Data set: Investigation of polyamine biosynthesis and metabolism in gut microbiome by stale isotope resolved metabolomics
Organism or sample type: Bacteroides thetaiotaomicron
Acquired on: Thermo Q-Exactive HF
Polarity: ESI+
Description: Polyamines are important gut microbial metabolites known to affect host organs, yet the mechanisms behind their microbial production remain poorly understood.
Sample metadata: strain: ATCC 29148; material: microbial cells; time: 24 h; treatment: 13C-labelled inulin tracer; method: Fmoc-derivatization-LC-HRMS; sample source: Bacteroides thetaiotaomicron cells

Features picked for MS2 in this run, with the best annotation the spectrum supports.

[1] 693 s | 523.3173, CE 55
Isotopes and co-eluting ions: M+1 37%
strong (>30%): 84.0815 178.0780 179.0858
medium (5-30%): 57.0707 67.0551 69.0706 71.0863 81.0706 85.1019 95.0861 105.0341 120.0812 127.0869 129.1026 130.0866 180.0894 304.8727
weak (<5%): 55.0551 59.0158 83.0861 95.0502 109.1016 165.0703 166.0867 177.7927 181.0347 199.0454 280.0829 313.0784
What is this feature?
Likely formula C31H42N2O5 ([M+H]+, ion C31H43N2O5+). Class: Fluorenes.
Peak formulas, by exact mass: 55.0551 C4H7+; 57.0707 C4H9+; 67.0551 C5H7+; 69.0706 C5H9+; 71.0863 C5H11+; 81.0706 C6H9+; 84.0815 C5H10N+; 85.1019 C6H13+; 95.0861 C7H11+; 105.0341 C7H5O+; 109.1016 C8H13+; 120.0812 C8H10N+; 127.0869 C6H11N2O+; 129.1026 C6H13N2O+; 130.0866 C6H12NO2+; 178.0780 C14H10+•; 179.0858 C14H11+
Structure candidates for C31H42N2O5 [M+H]+, most likely first: CCCCCCCCCC(=O)NCCCCC(NC(=O)OCC1c2ccccc2-c2ccccc21)C(=O)O 0.19; CCCCCCCCCC(=O)NC(CCCCNC(=O)OCC1c2ccccc2-c2ccccc21)C(=O)O (in silico) 0.05; something else 0.76

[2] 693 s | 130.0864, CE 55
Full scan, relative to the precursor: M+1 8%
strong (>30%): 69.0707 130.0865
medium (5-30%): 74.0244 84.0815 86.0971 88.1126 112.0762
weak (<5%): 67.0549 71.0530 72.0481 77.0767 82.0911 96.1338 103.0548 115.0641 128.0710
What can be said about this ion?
Likely formula C6H11NO2 ([M+H]+, ion C6H12NO2+).
Peak formulas, by exact mass: 69.0707 C5H9+ (CH3NO2 lost); 74.0244 C2H4NO2+ (C4H8 lost); 84.0815 C5H10N+ (CH2O2 lost); 86.0971 C5H12N+ (CO2 lost); 112.0762 C6H10NO+ (H2O lost); 130.0865 C6H12NO2+ precursor
Structure candidates for C6H11NO2 [M+H]+, most likely first: 1-Piperidine carboxylic acid, O=C(O)N1CCCCC1 0.18; something else 0.82

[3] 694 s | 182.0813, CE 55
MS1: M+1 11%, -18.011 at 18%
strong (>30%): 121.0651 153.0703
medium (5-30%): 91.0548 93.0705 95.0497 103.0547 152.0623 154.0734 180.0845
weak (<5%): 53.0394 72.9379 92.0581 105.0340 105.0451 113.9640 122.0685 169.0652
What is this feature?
Ion formula C9H12NO3+; adduct and structure open.
Peak formulas, by exact mass: 91.0548 C7H7+ (C2H5NO3 lost); 93.0705 C7H9+ (C2H3NO3 lost); 95.0497 C6H7O+ (C3H5NO2 lost); 103.0547 C8H7+ (CH5NO3 lost); 121.0651 C8H9O+ (CH3NO2 lost)

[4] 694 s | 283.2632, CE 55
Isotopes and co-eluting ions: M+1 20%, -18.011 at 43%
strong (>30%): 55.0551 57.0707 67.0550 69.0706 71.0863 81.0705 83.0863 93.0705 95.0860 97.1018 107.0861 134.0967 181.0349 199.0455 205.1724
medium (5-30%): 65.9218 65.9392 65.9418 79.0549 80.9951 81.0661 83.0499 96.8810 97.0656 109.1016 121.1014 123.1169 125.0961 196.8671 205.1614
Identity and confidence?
Ion formula C18H35O2+; adduct and structure open. Possibly formed in the source.
Peak formulas, by exact mass: 55.0551 C4H7+; 57.0707 C4H9+; 67.0550 C5H7+; 69.0706 C5H9+; 71.0863 C5H11+; 79.0549 C6H7+; 81.0705 C6H9+; 83.0499 C5H7O+; 83.0863 C6H11+; 93.0705 C7H9+; 95.0860 C7H11+; 97.0656 C6H9O+; 97.1018 C7H13+; 107.0861 C8H11+; 109.1016 C8H13+; 121.1014 C9H13+; 123.1169 C9H15+; 125.0961 C8H13O+

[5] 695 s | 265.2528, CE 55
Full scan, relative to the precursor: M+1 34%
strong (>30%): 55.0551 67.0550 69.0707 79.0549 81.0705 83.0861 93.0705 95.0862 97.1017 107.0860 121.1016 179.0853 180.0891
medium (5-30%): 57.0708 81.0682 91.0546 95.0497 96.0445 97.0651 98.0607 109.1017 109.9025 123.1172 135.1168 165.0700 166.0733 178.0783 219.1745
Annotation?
Ion formula C18H33O+; adduct and structure open.
Peak formulas, by exact mass: 55.0551 C4H7+; 57.0708 C4H9+; 67.0550 C5H7+; 69.0707 C5H9+; 79.0549 C6H7+; 81.0705 C6H9+; 83.0861 C6H11+; 91.0546 C7H7+; 93.0705 C7H9+; 95.0497 C6H7O+; 95.0862 C7H11+; 97.0651 C6H9O+; 97.1017 C7H13+; 107.0860 C8H11+; 109.1017 C8H13+; 121.1016 C9H13+; 123.1172 C9H15+; 135.1168 C10H15+
